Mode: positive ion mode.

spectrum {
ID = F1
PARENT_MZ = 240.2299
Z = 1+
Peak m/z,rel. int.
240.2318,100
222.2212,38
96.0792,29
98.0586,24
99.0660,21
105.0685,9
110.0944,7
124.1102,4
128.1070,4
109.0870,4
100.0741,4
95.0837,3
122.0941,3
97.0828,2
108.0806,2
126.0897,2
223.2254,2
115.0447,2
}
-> Formula only (level 4): ion C15H30NO+; adduct uncertain. It comes off at 7.9 min.
Assigned peaks: 95.0837: C7H11+ loss of C8H19NO; 96.0792: C6H10N+ loss of C9H20O; 98.0586: C5H8NO+ loss of C10H22; 100.0741: C5H10NO+ loss of C10H20; 105.0685: C8H9+ loss of C7H21NO; 108.0806: C7H10N+ loss of C8H20O; 110.0944: C7H12N+ loss of C8H18O; 122.0941: C8H12N+ loss of C7H18O; 124.1102: C8H14N+ loss of C7H16O; 126.0897: C7H12NO+ loss of C8H18; 128.1070: C7H14NO+ loss of C8H16; 222.2212: C15H28N+ loss of H2O; 240.2318: C15H30NO+ (precursor)

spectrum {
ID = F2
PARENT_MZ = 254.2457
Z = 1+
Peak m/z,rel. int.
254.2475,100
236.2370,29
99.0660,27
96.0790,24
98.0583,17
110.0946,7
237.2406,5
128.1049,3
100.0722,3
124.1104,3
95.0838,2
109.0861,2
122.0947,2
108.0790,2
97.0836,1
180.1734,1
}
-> The ion is C16H32NO+. It comes off at 8.7 min.
Assigned peaks: 95.0838: C7H11+ loss of C9H21NO; 96.0790: C6H10N+ loss of C10H22O; 98.0583: C5H8NO+ loss of C11H24; 108.0790: C7H10N+ loss of C9H22O; 110.0946: C7H12N+ loss of C9H20O; 122.0947: C8H12N+ loss of C8H20O; 124.1104: C8H14N+ loss of C8H18O; 128.1049: C7H14NO+ loss of C9H18; 180.1734: C12H22N+ loss of C4H10O; 236.2370: C16H30N+ loss of H2O; 254.2475: C16H32NO+ (precursor)

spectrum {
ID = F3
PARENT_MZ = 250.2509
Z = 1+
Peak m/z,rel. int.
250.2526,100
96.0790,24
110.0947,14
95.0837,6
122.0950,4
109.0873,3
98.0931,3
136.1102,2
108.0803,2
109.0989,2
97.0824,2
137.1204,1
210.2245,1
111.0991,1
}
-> The ion is C17H32N+. It comes off at 9.1 min.
Assigned peaks: 95.0837: C7H11+ loss of C10H21N; 96.0790: C6H10N+ loss of C11H22; 108.0803: C7H10N+ loss of C10H22; 109.0989: C8H13+ loss of C9H19N; 110.0947: C7H12N+ loss of C10H20; 122.0950: C8H12N+ loss of C9H20; 136.1102: C9H14N+ loss of C8H18; 250.2526: C17H32N+ (precursor)

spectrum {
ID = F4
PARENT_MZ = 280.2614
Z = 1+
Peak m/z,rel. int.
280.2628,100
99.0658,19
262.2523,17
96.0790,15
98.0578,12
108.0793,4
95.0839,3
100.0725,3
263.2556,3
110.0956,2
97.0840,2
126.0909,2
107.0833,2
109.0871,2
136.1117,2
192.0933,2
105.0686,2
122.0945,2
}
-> The ion is C18H34NO+. It comes off at 9.1 min.
Assigned peaks: 95.0839: C7H11+ loss of C11H23NO; 96.0790: C6H10N+ loss of C12H24O; 98.0578: C5H8NO+ loss of C13H26; 105.0686: C8H9+ loss of C10H25NO; 107.0833: C8H11+ loss of C10H23NO; 108.0793: C7H10N+ loss of C11H24O; 110.0956: C7H12N+ loss of C11H22O; 122.0945: C8H12N+ loss of C10H22O; 126.0909: C7H12NO+ loss of C11H22; 136.1117: C9H14N+ loss of C9H20O; 262.2523: C18H32N+ loss of H2O; 280.2628: C18H34NO+ (precursor)

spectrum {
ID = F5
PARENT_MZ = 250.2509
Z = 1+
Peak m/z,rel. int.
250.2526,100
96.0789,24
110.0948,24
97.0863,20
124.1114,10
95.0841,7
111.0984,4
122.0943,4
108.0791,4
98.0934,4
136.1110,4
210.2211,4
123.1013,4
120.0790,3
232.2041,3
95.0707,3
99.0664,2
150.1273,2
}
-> The ion is C17H32N+. It comes off at 9.0 min.
Assigned peaks: 95.0841: C7H11+ loss of C10H21N; 96.0789: C6H10N+ loss of C11H22; 108.0791: C7H10N+ loss of C10H22; 110.0948: C7H12N+ loss of C10H20; 122.0943: C8H12N+ loss of C9H20; 124.1114: C8H14N+ loss of C9H18; 136.1110: C9H14N+ loss of C8H18; 150.1273: C10H16N+ loss of C7H16; 210.2211: C14H28N+ loss of C3H4; 250.2526: C17H32N+ (precursor)

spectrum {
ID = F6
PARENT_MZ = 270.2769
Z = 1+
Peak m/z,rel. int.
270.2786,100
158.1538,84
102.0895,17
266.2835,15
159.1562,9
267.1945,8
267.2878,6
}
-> Ion C17H36NO+, likely [M+H]+ of C17H35NO; structure open. It comes off at 11.2 min.
Ranked candidates for C17H35NO [M+H]+: N-octylnonanamide, CCCCCCCCNC(=O)CCCCCCCC, p=0.24; N-(2-ethylhexyl)-3,5,5-trimethylhexanamide, CCCCC(CC)CNC(=O)CC(C)CC(C)(C)C, p=0.04; 7-methyl-N-octyloctanamide, CCCCCCCCNC(=O)CCCCCC(C)C, p=0.03; something else, p=0.69
Assigned peaks: 102.0895: C5H12NO+ loss of C12H24; 158.1538: C9H20NO+ loss of C8H16; 270.2786: C17H36NO+ (precursor)

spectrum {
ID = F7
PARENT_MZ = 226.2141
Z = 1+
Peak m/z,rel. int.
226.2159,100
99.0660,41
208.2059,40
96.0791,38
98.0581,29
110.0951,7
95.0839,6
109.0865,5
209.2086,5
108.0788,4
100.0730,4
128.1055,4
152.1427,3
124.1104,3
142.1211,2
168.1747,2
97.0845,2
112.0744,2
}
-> Precursor ion composition C14H28NO+; no structure assigned. It comes off at 7.4 min.
Assigned peaks: 95.0839: C7H11+ loss of C7H17NO; 96.0791: C6H10N+ loss of C8H18O; 98.0581: C5H8NO+ loss of C9H20; 100.0730: C5H10NO+ loss of C9H18; 108.0788: C7H10N+ loss of C7H18O; 110.0951: C7H12N+ loss of C7H16O; 112.0744: C6H10NO+ loss of C8H18; 124.1104: C8H14N+ loss of C6H14O; 128.1055: C7H14NO+ loss of C7H14; 142.1211: C8H16NO+ loss of C6H12; 152.1427: C10H18N+ loss of C4H10O; 168.1747: C11H22N+ loss of C3H6O; 208.2059: C14H26N+ loss of H2O; 226.2159: C14H28NO+ (precursor)

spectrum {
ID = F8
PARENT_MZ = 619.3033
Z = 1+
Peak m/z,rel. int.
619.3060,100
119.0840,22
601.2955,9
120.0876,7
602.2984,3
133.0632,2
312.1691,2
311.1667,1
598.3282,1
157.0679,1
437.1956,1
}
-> Ion C35H41F2N4O4+; neutral C35H40F2N4O4, RDBE 17; structure open. It comes off at 12.4 min.
Assigned peaks: 601.2955: C35H39F2N4O3+ loss of H2O; 619.3060: C35H41F2N4O4+ (precursor)

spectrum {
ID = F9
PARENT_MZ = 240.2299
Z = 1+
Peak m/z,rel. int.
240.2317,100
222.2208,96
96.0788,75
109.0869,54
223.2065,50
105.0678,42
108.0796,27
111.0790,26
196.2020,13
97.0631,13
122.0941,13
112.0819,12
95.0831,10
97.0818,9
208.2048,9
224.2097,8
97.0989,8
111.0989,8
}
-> The ion is C15H30NO+. It comes off at 7.6 min.
Assigned peaks: 95.0831: C7H11+ loss of C8H19NO; 96.0788: C6H10N+ loss of C9H20O; 97.0631: C6H9O+ loss of C9H21N; 97.0989: C7H13+ loss of C8H17NO; 105.0678: C8H9+ loss of C7H21NO; 108.0796: C7H10N+ loss of C8H20O; 111.0790: C7H11O+ loss of C8H19N; 122.0941: C8H12N+ loss of C7H18O; 196.2020: C13H26N+ loss of C2H4O; 208.2048: C14H26N+ loss of CH4O; 222.2208: C15H28N+ loss of H2O; 240.2317: C15H30NO+ (precursor)

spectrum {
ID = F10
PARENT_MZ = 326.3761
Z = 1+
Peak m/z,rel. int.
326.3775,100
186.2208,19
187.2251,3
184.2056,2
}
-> [M]+ of C22H48N: Didecyl-dimethylammonium, CCCCCCCCCC[N+](C)(C)CCCCCCCCCC, or an isomer much like it. Class: Organonitrogen compounds. It comes off at 11.7 min.
Ranked candidates for C22H48N [M]+: Didecyl-dimethylammonium, CCCCCCCCCC[N+](C)(C)CCCCCCCCCC, p=0.96; something else, p=0.04
Assigned peaks: 184.2056: C12H26N+ loss of C10H22; 186.2208: C12H28N+ loss of C10H20; 326.3775: C22H48N+ (precursor)

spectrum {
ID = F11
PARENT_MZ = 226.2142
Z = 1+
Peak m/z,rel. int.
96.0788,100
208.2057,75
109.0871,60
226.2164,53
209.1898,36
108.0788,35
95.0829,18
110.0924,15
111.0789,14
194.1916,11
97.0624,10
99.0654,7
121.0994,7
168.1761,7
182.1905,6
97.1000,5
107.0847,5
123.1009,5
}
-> Best ion formula, uncertain: C14H28NO+. It comes off at 7.0 min.
Assigned peaks: 95.0829: C7H11+ loss of C7H17NO; 96.0788: C6H10N+ loss of C8H18O; 97.0624: C6H9O+ loss of C8H19N; 97.1000: C7H13+ loss of C7H15NO; 107.0847: C8H11+ loss of C6H17NO; 108.0788: C7H10N+ loss of C7H18O; 111.0789: C7H11O+ loss of C7H17N; 121.0994: C9H13+ loss of C5H15NO; 182.1905: C12H24N+ loss of C2H4O; 208.2057: C14H26N+ loss of H2O; 209.1898: C14H25O+ loss of NH3; 226.2164: C14H28NO+ (precursor)

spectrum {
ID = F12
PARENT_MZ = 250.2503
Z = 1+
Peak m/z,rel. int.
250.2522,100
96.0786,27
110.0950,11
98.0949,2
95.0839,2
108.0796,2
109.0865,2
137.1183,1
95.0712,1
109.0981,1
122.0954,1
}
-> The ion is C17H32N+. It comes off at 9.2 min.
Assigned peaks: 95.0839: C7H11+ loss of C10H21N; 96.0786: C6H10N+ loss of C11H22; 98.0949: C6H12N+ loss of C11H20; 108.0796: C7H10N+ loss of C10H22; 110.0950: C7H12N+ loss of C10H20; 122.0954: C8H12N+ loss of C9H20; 250.2522: C17H32N+ (precursor)

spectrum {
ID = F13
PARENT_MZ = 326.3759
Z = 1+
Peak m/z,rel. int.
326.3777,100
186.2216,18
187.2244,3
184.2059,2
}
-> [M]+ of C22H48N: Didecyl-dimethylammonium, CCCCCCCCCC[N+](C)(C)CCCCCCCCCC, or an isomer much like it. Class: Organonitrogen compounds. It comes off at 11.7 min.
Ranked candidates for C22H48N [M]+: Didecyl-dimethylammonium, CCCCCCCCCC[N+](C)(C)CCCCCCCCCC, p=0.96; something else, p=0.04
Assigned peaks: 184.2059: C12H26N+ loss of C10H22; 186.2216: C12H28N+ loss of C10H20; 326.3777: C22H48N+ (precursor)

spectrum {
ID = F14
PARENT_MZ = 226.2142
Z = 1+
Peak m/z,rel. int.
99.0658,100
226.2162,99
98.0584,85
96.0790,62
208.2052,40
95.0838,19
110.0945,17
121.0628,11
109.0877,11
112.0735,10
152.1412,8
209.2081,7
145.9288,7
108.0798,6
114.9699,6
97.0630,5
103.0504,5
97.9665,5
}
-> The ion is best explained as C14H28NO+. It comes off at 7.4 min.
Assigned peaks: 95.0838: C7H11+ loss of C7H17NO; 96.0790: C6H10N+ loss of C8H18O; 97.0630: C6H9O+ loss of C8H19N; 98.0584: C5H8NO+ loss of C9H20; 108.0798: C7H10N+ loss of C7H18O; 110.0945: C7H12N+ loss of C7H16O; 112.0735: C6H10NO+ loss of C8H18; 152.1412: C10H18N+ loss of C4H10O; 208.2052: C14H26N+ loss of H2O; 226.2162: C14H28NO+ (precursor)

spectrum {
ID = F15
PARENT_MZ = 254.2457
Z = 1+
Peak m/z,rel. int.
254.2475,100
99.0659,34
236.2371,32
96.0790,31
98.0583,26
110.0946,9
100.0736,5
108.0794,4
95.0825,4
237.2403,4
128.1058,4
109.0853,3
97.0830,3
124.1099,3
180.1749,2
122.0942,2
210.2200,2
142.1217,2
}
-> The ion is C16H32NO+. It comes off at 8.7 min.
Assigned peaks: 96.0790: C6H10N+ loss of C10H22O; 98.0583: C5H8NO+ loss of C11H24; 100.0736: C5H10NO+ loss of C11H22; 108.0794: C7H10N+ loss of C9H22O; 110.0946: C7H12N+ loss of C9H20O; 122.0942: C8H12N+ loss of C8H20O; 124.1099: C8H14N+ loss of C8H18O; 128.1058: C7H14NO+ loss of C9H18; 142.1217: C8H16NO+ loss of C8H16; 180.1749: C12H22N+ loss of C4H10O; 210.2200: C14H28N+ loss of C2H4O; 236.2371: C16H30N+ loss of H2O; 254.2475: C16H32NO+ (precursor)

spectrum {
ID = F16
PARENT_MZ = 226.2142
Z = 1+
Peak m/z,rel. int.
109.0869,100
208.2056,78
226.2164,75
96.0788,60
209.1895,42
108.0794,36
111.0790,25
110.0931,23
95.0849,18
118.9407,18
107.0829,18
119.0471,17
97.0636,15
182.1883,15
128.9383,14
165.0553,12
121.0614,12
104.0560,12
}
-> Best ion formula, uncertain: C14H28NO+. It comes off at 7.1 min.
Assigned peaks: 95.0849: C7H11+ loss of C7H17NO; 96.0788: C6H10N+ loss of C8H18O; 97.0636: C6H9O+ loss of C8H19N; 107.0829: C8H11+ loss of C6H17NO; 108.0794: C7H10N+ loss of C7H18O; 111.0790: C7H11O+ loss of C7H17N; 182.1883: C12H24N+ loss of C2H4O; 208.2056: C14H26N+ loss of H2O; 209.1895: C14H25O+ loss of NH3; 226.2164: C14H28NO+ (precursor)

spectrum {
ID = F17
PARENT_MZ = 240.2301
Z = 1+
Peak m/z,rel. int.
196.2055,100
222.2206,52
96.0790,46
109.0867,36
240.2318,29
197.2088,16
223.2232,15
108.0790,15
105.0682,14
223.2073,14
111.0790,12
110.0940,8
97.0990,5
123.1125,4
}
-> Best ion formula, uncertain: C15H30NO+. It comes off at 7.3 min.
Assigned peaks: 96.0790: C6H10N+ loss of C9H20O; 97.0990: C7H13+ loss of C8H17NO; 105.0682: C8H9+ loss of C7H21NO; 108.0790: C7H10N+ loss of C8H20O; 110.0940: C7H12N+ loss of C8H18O; 111.0790: C7H11O+ loss of C8H19N; 196.2055: C13H26N+ loss of C2H4O; 222.2206: C15H28N+ loss of H2O; 240.2318: C15H30NO+ (precursor)

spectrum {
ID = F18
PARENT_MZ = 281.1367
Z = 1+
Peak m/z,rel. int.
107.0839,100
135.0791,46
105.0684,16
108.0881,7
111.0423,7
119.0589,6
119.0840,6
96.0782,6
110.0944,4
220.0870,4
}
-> The ion is C15H21O5+. It comes off at 8.8 min.
Ranked candidates: C=CC1=CC=C(C2OCC3OC(O)CC(O)C3O2)CC1 as [M+H]+, p=0.06; Cc1ccc(C2OC(CO)C(O)C(C(O)CO)O2)cc1C as [M+H-H2O]+, p=0.04; something else, p=0.90
Assigned peaks: 105.0684: C8H9+ loss of C7H12O5; 107.0839: C8H11+ loss of C7H10O5; 111.0423: C6H7O2+ loss of C9H14O3; 119.0840: C9H11+ loss of C6H10O5; 135.0791: C9H11O+ loss of C6H10O4

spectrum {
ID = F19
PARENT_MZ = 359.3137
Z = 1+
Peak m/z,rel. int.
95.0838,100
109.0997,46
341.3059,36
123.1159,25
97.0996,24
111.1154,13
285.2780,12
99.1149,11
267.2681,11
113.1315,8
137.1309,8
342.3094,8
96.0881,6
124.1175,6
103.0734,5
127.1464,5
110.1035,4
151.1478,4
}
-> Lipid MG 18:0 (C21H42O4, [M+H]+); chains and positions are not fixed. It comes off at 13.6 min.
Assigned peaks: 95.0838: C7H11+; 97.0996: C7H13+; 99.1149: C7H15+; 103.0734: C5H11O2+; 109.0997: C8H13+; 111.1154: C8H15+; 113.1315: C8H17+; 123.1159: C9H15+; 127.1464: C9H19+; 137.1309: C10H17+; 151.1478: C11H19+; 267.2681: C18H35O+ loss of C3H8O3; 285.2780: C18H37O2+ loss of C3H6O2

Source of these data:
Organism: Xenorhabdus
MS platform: impact
Preparation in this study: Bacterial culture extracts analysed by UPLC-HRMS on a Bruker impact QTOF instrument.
Project: Xenorhabdus Photorhabdus GoetheUni
Keywords: Xenorhabdus, Photorhabus
